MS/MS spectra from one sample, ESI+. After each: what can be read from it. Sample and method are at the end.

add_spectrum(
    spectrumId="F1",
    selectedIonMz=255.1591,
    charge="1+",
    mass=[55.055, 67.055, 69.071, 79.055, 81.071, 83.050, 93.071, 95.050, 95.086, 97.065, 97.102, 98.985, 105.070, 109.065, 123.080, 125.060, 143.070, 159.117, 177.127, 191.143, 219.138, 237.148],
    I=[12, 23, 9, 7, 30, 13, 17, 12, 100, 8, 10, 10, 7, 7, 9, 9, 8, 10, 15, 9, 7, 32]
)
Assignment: Composition C14H23O4+; not identified further. Energy setting: 27.5.
Peaks: 237.148: C14H21O3+; 219.138: C14H19O2+; 191.143: C13H19O+; 177.127: C12H17O+; 159.117: C12H15+; 143.070: C7H11O3+; 125.060: C7H9O2+; 123.080: C8H11O+; 109.065: C7H9O+; 105.070: C8H9+; 97.102: C7H13+; 97.065: C6H9O+; 95.086: C7H11+; 95.050: C6H7O+; 93.071: C7H9+; 83.050: C5H7O+; 81.071: C6H9+; 79.055: C6H7+; 69.071: C5H9+; 67.055: C5H7+; 55.055: C4H7+

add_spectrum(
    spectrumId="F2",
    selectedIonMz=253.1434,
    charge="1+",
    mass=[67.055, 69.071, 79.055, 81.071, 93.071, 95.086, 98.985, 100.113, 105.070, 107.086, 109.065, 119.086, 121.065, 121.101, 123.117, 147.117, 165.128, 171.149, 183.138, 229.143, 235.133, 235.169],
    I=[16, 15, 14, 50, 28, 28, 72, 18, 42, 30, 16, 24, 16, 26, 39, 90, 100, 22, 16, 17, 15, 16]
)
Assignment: Composition C14H21O4+; not identified further. Energy setting: 27.5.
Peaks: 235.133: C14H19O3+; 183.138: C11H19O2+; 165.128: C11H17O+; 147.117: C11H15+; 123.117: C9H15+; 121.101: C9H13+; 121.065: C8H9O+; 119.086: C9H11+; 109.065: C7H9O+; 107.086: C8H11+; 105.070: C8H9+; 95.086: C7H11+; 93.071: C7H9+; 81.071: C6H9+; 79.055: C6H7+; 69.071: C5H9+; 67.055: C5H7+

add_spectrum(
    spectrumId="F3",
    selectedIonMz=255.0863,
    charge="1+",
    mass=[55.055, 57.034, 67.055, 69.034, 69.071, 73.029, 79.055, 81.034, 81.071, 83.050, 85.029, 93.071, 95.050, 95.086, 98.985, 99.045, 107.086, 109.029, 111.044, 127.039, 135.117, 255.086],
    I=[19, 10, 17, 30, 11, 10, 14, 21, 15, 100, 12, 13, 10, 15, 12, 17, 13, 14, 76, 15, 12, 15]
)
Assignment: Composition C12H15O6+; not identified further. Energy setting: 27.5.
Peaks: 255.086: C12H15O6+ (precursor); 127.039: C6H7O3+; 111.044: C6H7O2+; 109.029: C6H5O2+; 107.086: C8H11+; 99.045: C5H7O2+; 95.086: C7H11+; 95.050: C6H7O+; 93.071: C7H9+; 85.029: C4H5O2+; 83.050: C5H7O+; 81.071: C6H9+; 81.034: C5H5O+; 79.055: C6H7+; 73.029: C3H5O2+; 69.071: C5H9+; 69.034: C4H5O+; 67.055: C5H7+; 57.034: C3H5O+; 55.055: C4H7+

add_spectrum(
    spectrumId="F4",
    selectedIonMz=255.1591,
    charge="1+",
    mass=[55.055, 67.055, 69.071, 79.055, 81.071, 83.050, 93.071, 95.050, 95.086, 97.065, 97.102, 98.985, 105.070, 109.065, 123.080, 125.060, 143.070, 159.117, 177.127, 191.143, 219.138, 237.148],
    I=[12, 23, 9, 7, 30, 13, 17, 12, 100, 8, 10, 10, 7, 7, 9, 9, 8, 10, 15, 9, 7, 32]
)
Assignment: Composition C14H23O4+; not identified further. Energy setting: 27.5.
Peaks: 237.148: C14H21O3+; 219.138: C14H19O2+; 191.143: C13H19O+; 177.127: C12H17O+; 159.117: C12H15+; 143.070: C7H11O3+; 125.060: C7H9O2+; 123.080: C8H11O+; 109.065: C7H9O+; 105.070: C8H9+; 97.102: C7H13+; 97.065: C6H9O+; 95.086: C7H11+; 95.050: C6H7O+; 93.071: C7H9+; 83.050: C5H7O+; 81.071: C6H9+; 79.055: C6H7+; 69.071: C5H9+; 67.055: C5H7+; 55.055: C4H7+

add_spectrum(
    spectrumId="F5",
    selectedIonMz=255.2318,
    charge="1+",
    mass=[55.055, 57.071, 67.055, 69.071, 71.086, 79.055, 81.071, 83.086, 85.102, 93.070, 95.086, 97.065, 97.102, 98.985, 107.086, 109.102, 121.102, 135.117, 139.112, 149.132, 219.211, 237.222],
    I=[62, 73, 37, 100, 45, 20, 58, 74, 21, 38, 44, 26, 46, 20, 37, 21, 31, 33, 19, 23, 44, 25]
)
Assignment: Composition C16H31O2+; not identified further. Class: Fatty Acyls. Energy setting: 27.5.
Peaks: 237.222: C16H29O+; 219.211: C16H27+; 139.112: C9H15O+; 135.117: C10H15+; 121.102: C9H13+; 109.102: C8H13+; 107.086: C8H11+; 97.102: C7H13+; 97.065: C6H9O+; 95.086: C7H11+; 93.070: C7H9+; 85.102: C6H13+; 83.086: C6H11+; 81.071: C6H9+; 79.055: C6H7+; 71.086: C5H11+; 69.071: C5H9+; 67.055: C5H7+; 57.071: C4H9+; 55.055: C4H7+

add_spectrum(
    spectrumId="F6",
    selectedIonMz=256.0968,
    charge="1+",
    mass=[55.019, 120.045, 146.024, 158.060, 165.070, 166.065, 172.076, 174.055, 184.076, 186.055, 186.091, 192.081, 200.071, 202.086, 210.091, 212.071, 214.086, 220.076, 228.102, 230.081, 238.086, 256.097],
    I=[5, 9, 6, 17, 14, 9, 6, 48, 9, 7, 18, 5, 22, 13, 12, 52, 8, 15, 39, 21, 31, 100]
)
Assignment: Composition C15H14NO3+; not identified further. Energy setting: 27.5.
Peaks: 256.097: C15H14NO3+ (precursor); 238.086: C15H12NO2+; 230.081: C13H12NO3+; 228.102: C14H14NO2+; 220.076: C15H10NO+; 214.086: C13H12NO2+; 212.071: C13H10NO2+; 210.091: C14H12NO+; 202.086: C12H12NO2+; 200.071: C12H10NO2+; 192.081: C14H10N+; 186.091: C12H12NO+; 186.055: C11H8NO2+; 184.076: C12H10NO+; 174.055: C10H8NO2+; 172.076: C11H10NO+; 166.065: C12H8N+; 165.070: C13H9+; 158.060: C10H8NO+; 120.045: C7H6NO+; 55.019: C3H3O+

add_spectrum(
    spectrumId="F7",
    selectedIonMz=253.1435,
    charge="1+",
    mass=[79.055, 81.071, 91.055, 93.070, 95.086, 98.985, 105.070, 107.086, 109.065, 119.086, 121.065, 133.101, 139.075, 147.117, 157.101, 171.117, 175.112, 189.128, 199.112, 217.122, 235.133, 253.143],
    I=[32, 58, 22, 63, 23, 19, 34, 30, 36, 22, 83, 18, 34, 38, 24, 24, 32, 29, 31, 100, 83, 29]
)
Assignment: Composition C14H21O4+; not identified further. Energy setting: 27.5.
Peaks: 253.143: C14H21O4+ (precursor); 235.133: C14H19O3+; 217.122: C14H17O2+; 199.112: C14H15O+; 189.128: C13H17O+; 175.112: C12H15O+; 171.117: C13H15+; 157.101: C12H13+; 147.117: C11H15+; 139.075: C8H11O2+; 133.101: C10H13+; 121.065: C8H9O+; 119.086: C9H11+; 109.065: C7H9O+; 107.086: C8H11+; 105.070: C8H9+; 95.086: C7H11+; 93.070: C7H9+; 91.055: C7H7+; 81.071: C6H9+; 79.055: C6H7+

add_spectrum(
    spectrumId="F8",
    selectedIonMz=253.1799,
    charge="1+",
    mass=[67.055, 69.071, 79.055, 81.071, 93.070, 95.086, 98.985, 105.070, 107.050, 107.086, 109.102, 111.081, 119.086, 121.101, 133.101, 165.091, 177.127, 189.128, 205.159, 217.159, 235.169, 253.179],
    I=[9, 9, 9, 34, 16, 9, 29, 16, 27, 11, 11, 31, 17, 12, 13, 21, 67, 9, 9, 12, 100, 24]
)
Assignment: C15H25O3+; most likely C15H24O3 as [M+H]+. No structure assigned. Energy setting: 27.5.
Peaks: 253.179: C15H25O3+ (precursor); 235.169: C15H23O2+; 217.159: C15H21O+; 205.159: C14H21O+; 189.128: C13H17O+; 177.127: C12H17O+; 165.091: C10H13O2+; 133.101: C10H13+; 121.101: C9H13+; 119.086: C9H11+; 111.081: C7H11O+; 109.102: C8H13+; 107.086: C8H11+; 107.050: C7H7O+; 105.070: C8H9+; 95.086: C7H11+; 93.070: C7H9+; 81.071: C6H9+; 79.055: C6H7+; 69.071: C5H9+; 67.055: C5H7+

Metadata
Study organism: Ilex latifolia
Instrument: Q Exactive
Title: Reference metabolome of Ilex latifolia, several tissues, redundant spectra removed
